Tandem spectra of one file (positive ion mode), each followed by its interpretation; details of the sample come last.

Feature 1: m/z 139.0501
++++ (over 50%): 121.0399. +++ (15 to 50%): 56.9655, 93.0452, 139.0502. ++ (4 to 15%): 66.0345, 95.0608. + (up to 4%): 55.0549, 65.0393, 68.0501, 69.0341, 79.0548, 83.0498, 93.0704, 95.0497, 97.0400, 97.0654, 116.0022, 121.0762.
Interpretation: C6H6N2O2, seen as [M+H]+. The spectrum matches Urocanic acid, O=C(O)C=Cc1c[nH]cn1 (MSI level 2). (Organoheterocyclic compounds / Azoles). Elutes at 4.0 min.
Assigned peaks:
m/z 66.0345 C4H4N+ (loss of C2H3NO2)
m/z 68.0501 C4H6N+ (loss of C2HNO2)
m/z 93.0452 C5H5N2+ (loss of CH2O2)
m/z 95.0608 C5H7N2+ (loss of CO2)
m/z 97.0400 C4H5N2O+ (loss of C2H2O)
m/z 121.0399 C6H5N2O+ (loss of H2O)
m/z 139.0502 precursor

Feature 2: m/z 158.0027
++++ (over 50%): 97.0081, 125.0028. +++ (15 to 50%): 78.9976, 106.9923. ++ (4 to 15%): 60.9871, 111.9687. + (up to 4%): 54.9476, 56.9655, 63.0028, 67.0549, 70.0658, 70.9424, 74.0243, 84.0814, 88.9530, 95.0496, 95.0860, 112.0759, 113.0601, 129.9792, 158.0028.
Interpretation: Not annotated. Elutes at 4.7 min.

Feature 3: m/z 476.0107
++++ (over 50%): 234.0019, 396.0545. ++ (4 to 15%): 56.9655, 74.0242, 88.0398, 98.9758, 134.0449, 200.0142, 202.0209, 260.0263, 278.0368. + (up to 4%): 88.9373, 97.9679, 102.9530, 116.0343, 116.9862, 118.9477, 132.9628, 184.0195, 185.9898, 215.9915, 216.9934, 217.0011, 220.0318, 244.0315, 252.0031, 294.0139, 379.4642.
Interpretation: [M+K]+ of C12H23NO10S3. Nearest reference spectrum Glucoraphanin, CS(=O)CCCCC(=NOS(=O)(=O)O)SC1OC(CO)C(O)C(O)C1O; the fit is partial, so an isomer is as likely. (Organic oxygen compounds > Organooxygen compounds). Elutes at 3.3 min.
Assigned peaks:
m/z 184.0195 C6H11KNOS+
m/z 200.0142 C6H11KNO2S+
m/z 260.0263 C6H14NO6S2+
m/z 278.0368 C6H16NO7S2+ (loss of C6H7KO3S)
m/z 396.0545 C12H23KNO7S2+ (loss of SO3)

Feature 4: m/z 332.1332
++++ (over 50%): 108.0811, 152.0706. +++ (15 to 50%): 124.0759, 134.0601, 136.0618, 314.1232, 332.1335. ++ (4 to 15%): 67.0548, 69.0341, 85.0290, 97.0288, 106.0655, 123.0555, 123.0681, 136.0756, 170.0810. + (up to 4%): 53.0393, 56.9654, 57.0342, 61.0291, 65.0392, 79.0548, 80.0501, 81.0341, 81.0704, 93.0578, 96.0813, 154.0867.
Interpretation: The ion is C14H22NO8+. Likely class: Pyridines and derivatives. Elutes at 4.0 min.
Assigned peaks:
m/z 67.0548 C5H7+
m/z 69.0341 C4H5O+
m/z 85.0290 C4H5O2+
m/z 97.0288 C5H5O2+
m/z 106.0655 C7H8N+
m/z 108.0811 C7H10N+
m/z 124.0759 C7H10NO+
m/z 134.0601 C8H8NO+ (loss of C6H14O7)
m/z 136.0618 C4H10NO4+ (loss of C10H12O4)
m/z 136.0756 C8H10NO+ (loss of C6H12O7)
m/z 152.0706 C8H10NO2+ (loss of C6H12O6)
m/z 170.0810 C8H12NO3+ (loss of C6H10O5)
m/z 314.1232 C14H20NO7+ (loss of H2O)
m/z 332.1335 precursor

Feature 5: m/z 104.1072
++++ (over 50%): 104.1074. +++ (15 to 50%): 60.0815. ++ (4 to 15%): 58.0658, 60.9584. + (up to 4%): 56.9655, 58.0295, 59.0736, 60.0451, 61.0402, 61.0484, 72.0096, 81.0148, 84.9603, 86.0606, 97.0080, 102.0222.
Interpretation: Best structure, with high confidence: Choline, C[N+](C)(C)CCO (C5H14NO, [M]+). Likely class: Organonitrogen compounds. Elutes at 4.5 min.
Assigned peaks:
m/z 58.0658 C3H8N+ dimethyliminium
m/z 60.0815 C3H10N+ protonated trimethylamine
m/z 104.1074 precursor
Possible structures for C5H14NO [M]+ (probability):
0.90 Choline, C[N+](C)(C)CCO
0.10 something else

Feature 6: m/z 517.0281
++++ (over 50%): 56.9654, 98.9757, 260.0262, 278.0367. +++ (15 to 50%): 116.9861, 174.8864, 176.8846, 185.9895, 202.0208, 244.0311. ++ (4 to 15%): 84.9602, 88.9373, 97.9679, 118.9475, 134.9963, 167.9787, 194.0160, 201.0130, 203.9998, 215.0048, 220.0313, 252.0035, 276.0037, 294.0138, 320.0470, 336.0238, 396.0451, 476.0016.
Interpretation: No confident match or formula. Elutes at 4.2 min.

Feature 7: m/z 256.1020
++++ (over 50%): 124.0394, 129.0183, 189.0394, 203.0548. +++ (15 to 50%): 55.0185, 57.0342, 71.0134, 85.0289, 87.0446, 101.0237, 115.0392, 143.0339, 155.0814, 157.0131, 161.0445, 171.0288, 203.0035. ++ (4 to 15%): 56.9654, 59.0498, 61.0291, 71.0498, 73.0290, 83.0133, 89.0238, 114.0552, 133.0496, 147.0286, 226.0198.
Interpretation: The ion is C8H18NO8+. Elutes at 4.0 min.
Assigned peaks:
m/z 55.0185 C3H3O+
m/z 57.0342 C3H5O+ (loss of C5H13NO7)
m/z 59.0498 C3H7O+ (loss of C5H11NO7)
m/z 61.0291 C2H5O2+ (loss of C6H13NO6)
m/z 71.0134 C3H3O2+ (loss of C5H15NO6)
m/z 71.0498 C4H7O+ (loss of C4H11NO7)
m/z 73.0290 C3H5O2+ (loss of C5H13NO6)
m/z 83.0133 C4H3O2+ (loss of C4H15NO6)
m/z 85.0289 C4H5O2+ (loss of C4H13NO6)
m/z 87.0446 C4H7O2+ (loss of C4H11NO6)
m/z 89.0238 C3H5O3+ (loss of C5H13NO5)
m/z 101.0237 C4H5O3+ (loss of C4H13NO5)
m/z 115.0392 C5H7O3+ (loss of C3H11NO5)
m/z 129.0183 C5H5O4+ (loss of C3H13NO4)
m/z 133.0496 C5H9O4+ (loss of C3H9NO4)
m/z 143.0339 C6H7O4+ (loss of C2H11NO4)
m/z 147.0286 C5H7O5+ (loss of C3H11NO3)
m/z 157.0131 C6H5O5+ (loss of C2H13NO3)
m/z 161.0445 C6H9O5+ (loss of C2H9NO3)
m/z 171.0288 C7H7O5+ (loss of CH11NO3)
m/z 189.0394 C7H9O6+ (loss of CH9NO2)
m/z 203.0548 C8H11O6+ (loss of 2 H2O + NH3)

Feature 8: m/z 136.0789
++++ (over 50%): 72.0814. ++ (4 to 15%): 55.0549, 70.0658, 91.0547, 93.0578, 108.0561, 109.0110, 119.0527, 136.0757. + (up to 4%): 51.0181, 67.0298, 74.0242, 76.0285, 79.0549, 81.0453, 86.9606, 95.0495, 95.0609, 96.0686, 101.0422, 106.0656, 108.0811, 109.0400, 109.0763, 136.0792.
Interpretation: The ion is C5H14NOS+. This ion alone may not settle the call. Elutes at 3.2 min.
Assigned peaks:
m/z 55.0549 C4H7+ (loss of CH7NOS)
m/z 119.0527 C5H11OS+ (loss of NH3)
m/z 136.0792 precursor

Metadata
Source: Arabidopsis thaliana
Acquired on: Q Exactive
Study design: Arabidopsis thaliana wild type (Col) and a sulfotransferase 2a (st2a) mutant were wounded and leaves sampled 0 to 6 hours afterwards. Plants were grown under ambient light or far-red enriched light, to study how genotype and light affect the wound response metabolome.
Preparation in this study: Frozen leaves extracted with methanol-water (1:1); C18 reverse-phase UPLC on Thermo Q Exactive, positive ESI, data-dependent MS/MS.
Extract: methanol-water (1:1)
Setting: ambient light
Method: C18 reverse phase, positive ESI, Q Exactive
Material: leaves
Genotype: sulfotransferase 2a mutant
Time: 1 h after wounding
Treatment: wounding
Data set: Athaliana WT mutant 0-6h positive mode
